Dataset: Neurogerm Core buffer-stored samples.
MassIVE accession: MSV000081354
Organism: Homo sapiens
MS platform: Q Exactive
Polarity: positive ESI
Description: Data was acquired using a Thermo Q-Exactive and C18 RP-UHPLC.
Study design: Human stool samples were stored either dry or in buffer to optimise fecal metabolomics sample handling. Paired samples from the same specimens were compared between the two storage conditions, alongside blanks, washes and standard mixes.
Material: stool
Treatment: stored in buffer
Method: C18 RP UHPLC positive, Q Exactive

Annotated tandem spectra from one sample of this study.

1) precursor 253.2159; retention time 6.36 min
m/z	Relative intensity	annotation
55.055	1556	C4H7+
57.070	3020	C4H9+
67.055	2349	C5H7+
69.070	3804	C5H9+
79.054	1388	C6H7+
81.070	3440	C6H9+
83.086	2566	C6H11+
85.101	10000	C6H13+
95.086	4963	C7H11+
97.101	2725	C7H13+
107.086	2261	C8H11+
109.101	2394	C8H13+
111.117	991	C8H15+
113.096	7974	C7H13O+
119.086	1126	C9H11+
123.117	1447	C9H15+
133.101	1597	C10H13+
217.195	1168	C16H25+ (loss of 2 H2O)
-> Ion formula C16H29O2+; adduct and structure open. Estimated probability 1.00.
Ranked candidates for C16H30O3 [M+H-H2O]+: 10-keto palmitic acid, CCCCCCC(=O)CCCCCCCCC(=O)O, p=0.52; none of these, p=0.48

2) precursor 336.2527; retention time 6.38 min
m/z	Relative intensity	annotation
58.066	834	C3H8N+
60.045	1053	C2H6NO+
67.055	1013	C5H7+
79.054	1070	C6H7+
81.070	2207	C6H9+
93.070	2067	C7H9+
95.086	1780	C7H11+
107.086	1746	C8H11+
109.101	703	C8H13+
121.101	1692	C9H13+
133.101	684	C10H13+
135.117	1376	C10H15+
149.133	756	C11H17+
177.127	767	C12H17O+
277.215	879	C18H29O2+ (loss of C2H5NO)
278.211	2128	C17H28NO2+ (loss of C3H6O)
294.242	1337	C18H32NO2+ (loss of C2H2O)
336.253	10000	precursor
-> Ion formula C20H34NO3+; adduct and structure open. Estimated probability 1.00.

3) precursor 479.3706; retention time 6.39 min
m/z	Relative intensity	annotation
69.070	1169	C5H9+
81.070	2450	C6H9+
83.086	845	C6H11+
95.085	1967	C7H11+
97.101	448	C7H13+
109.101	1616	C8H13+
123.116	853	C9H15+
137.132	1287	C10H17+
149.096	946	C10H13O+
165.091	10000	C10H13O2+
191.106	1060
205.123	2050	C13H17O2+
425.342	1777	C29H45O2+ (loss of 3 H2O)
-> Likely formula C29H50O5 ([M+H]+, ion C29H51O5+). Likely class: Prenol lipids. Estimated probability 0.97.
Ranked candidates for C29H50O5 [M+H]+: Cc1c(C)c2c(c(C)c1O)CCC(C)(CCCC(C)CCCC(C)(O)CCC(O)C(C)(C)O)O2, p=0.30; Cc1c(C)c2c(c(C)c1O)CCC(C)(CCCC(CO)CCCC(CO)CCCC(C)CO)O2, p=0.12; CCC(O)C(O)CCC(C)(O)CCCC(C)CCCC1(C)CCc2c(C)c(O)c(C)c(C)c2O1, p=0.06; none of these, p=0.52

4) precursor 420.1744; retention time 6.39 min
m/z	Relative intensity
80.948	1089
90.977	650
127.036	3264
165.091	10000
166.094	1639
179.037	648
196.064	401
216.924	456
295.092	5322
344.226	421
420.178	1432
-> Not annotated.

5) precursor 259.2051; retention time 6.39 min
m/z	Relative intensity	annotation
69.070	1793	C5H9+
83.086	1967	C6H11+
105.070	4556	C8H9+
117.070	3274	C9H9+
119.085	3821	C9H11+
131.086	3135	C10H11+
133.101	7222	C10H13+
143.086	1807	C11H11+
145.101	3125	C11H13+
147.117	5039	C11H15+
159.117	10000	C12H15+
171.117	2632	C13H15+ (loss of C5H12O)
173.133	6919	C13H17+ (loss of C5H10O)
185.133	3684	C14H17+ (loss of C4H10O)
187.148	3328	C14H19+ (loss of C4H8O)
199.148	3381	C15H19+ (loss of C3H8O)
241.195	4983	C18H25+ (loss of H2O)
259.206	7285	precursor
-> Ion formula C18H27O+; adduct and structure open. Estimated probability 1.00.
